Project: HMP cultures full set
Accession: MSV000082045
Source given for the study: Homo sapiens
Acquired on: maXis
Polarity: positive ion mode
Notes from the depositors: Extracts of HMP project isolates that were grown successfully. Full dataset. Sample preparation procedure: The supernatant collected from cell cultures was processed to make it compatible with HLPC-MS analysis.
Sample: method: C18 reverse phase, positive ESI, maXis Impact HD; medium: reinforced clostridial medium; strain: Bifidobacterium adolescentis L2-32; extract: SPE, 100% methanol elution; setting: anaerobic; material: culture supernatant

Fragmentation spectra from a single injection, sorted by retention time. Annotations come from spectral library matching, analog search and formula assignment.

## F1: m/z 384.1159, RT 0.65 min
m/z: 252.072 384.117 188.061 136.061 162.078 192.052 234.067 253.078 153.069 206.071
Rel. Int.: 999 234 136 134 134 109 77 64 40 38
annotation: [C9H10N5O4+] [C14H18N5O8+ (precursor)] - - - [C7H6N5O2+] - - - [C13H8N3+]
Annotation: [M+H]+ of C14H17N5O8. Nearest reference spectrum S-N6-succinyladenosine, c1nc(NC(CC(=O)O)C(=O)O)c2ncn(C3OC(CO)C(O)C3O)c2n1; the fit is partial, so an isomer is as likely.

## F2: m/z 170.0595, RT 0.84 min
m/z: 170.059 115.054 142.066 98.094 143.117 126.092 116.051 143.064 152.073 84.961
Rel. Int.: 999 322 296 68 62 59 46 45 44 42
annotation: [C11H8NO+ (precursor)] [C9H7+ (C2HNO lost)] [C10H8N+ (CO lost)] - - - - - - -
Annotation: Likely formula C11H7NO ([M+H]+, ion C11H8NO+).

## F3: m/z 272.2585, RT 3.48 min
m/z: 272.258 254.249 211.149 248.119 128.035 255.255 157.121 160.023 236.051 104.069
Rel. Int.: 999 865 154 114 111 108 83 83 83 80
annotation: [C16H34NO2+ (precursor)] [C16H32NO+ (H2O lost)] - - - - [C9H17O2+] - - [C4H10NO2+]
Annotation: Ion formula C16H34NO2+; adduct and structure open.
Chance of each structure for C16H33NO2 [M+H]+: 3-dehydrohexadecasphinganine, CCCCCCCCCCCCCC(=O)C(N)CO (17%); other (83%)

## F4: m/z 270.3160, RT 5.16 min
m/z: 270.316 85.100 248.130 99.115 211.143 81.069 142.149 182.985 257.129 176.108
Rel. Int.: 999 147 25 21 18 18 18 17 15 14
annotation: [C18H40N+ (precursor)] [C6H13+] - - - - - - - -
Annotation: Ion formula C18H40N+; adduct and structure open.
